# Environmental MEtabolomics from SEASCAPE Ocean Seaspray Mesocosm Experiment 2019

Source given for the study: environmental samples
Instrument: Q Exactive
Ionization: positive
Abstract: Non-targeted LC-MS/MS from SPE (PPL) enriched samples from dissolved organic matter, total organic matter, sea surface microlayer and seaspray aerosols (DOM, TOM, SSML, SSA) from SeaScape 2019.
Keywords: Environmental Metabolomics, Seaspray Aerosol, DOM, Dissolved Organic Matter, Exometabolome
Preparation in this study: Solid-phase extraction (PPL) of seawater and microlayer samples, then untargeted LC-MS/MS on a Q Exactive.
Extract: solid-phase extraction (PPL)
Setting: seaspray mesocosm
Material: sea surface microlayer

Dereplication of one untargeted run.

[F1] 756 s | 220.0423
174.0370 = 20 C10H8NS+ (CH2O2 lost) / 202.0317 = 100 C11H8NOS+ (H2O lost) / 220.0426 = 54 precursor
Result: Likely formula C11H9NO2S ([M+H]+, ion C11H10NO2S+). (p = 0.93)

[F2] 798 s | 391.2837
70.8925 = 3 / 78.0279 = 3 / 96.0962 = 5 / 141.1015 = 8 / 145.1548 = 4 / 149.0231 = 100 C8H5O3+
174.1034 = 4 / 180.8469 = 4 / 245.1170 = 6 / 269.7149 = 4 / 285.2286 = 4 / 293.7425 = 24
294.2430 = 4 / 339.9195 = 4
Result: Ion formula C24H39O4+; adduct and structure open. Likely class: Benzene and substituted derivatives. (p = 0.92).
Chance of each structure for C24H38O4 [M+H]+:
Dioctyl Phthalate, CCCCCCCCOC(=O)c1ccccc1C(=O)OCCCCCCCC (0.05)
Diisooctyl phthalate, CC(C)CCCCCOC(=O)c1ccccc1C(=O)OCCCCCC(C)C (0.05)
Di-n-2-propylpentylphthalate, CCCC(CCC)COC(=O)c1ccccc1C(=O)OCC(CCC)CCC (0.04)
none of these (0.86)

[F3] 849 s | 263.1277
73.8872 = 3 / 121.1004 = 4 / 137.0232 = 100 C7H5O3+ / 137.0590 = 7 C8H9O2+ / 141.0295 = 4 / 147.0800 = 6 C10H11O+
151.0749 = 11 C9H11O2+ / 157.0999 = 4 / 165.0912 = 3 / 177.0901 = 4 / 178.0979 = 11 C11H14O2+• / 179.0696 = 5 C10H11O3+ (C5H8O lost)
179.1072 = 13 C11H15O2+ (C4H4O2 lost) / 189.1270 = 6 C13H17O+ (C2H2O3 lost) / 193.1220 = 15 C12H17O2+ (C3H2O2 lost) / 203.1058 = 15 C13H15O2+ (C2H4O2 lost) / 203.1416 = 3 / 205.0850 = 14 C12H13O3+ (C3H6O lost)
217.1209 = 6 C14H17O2+ (CH2O2 lost) / 221.1169 = 76 C13H17O3+ (C2H2O lost) / 245.1517 = 4 / 263.1284 = 6 precursor
Result: Ion formula C15H19O4+; adduct and structure open. (p = 1.00)
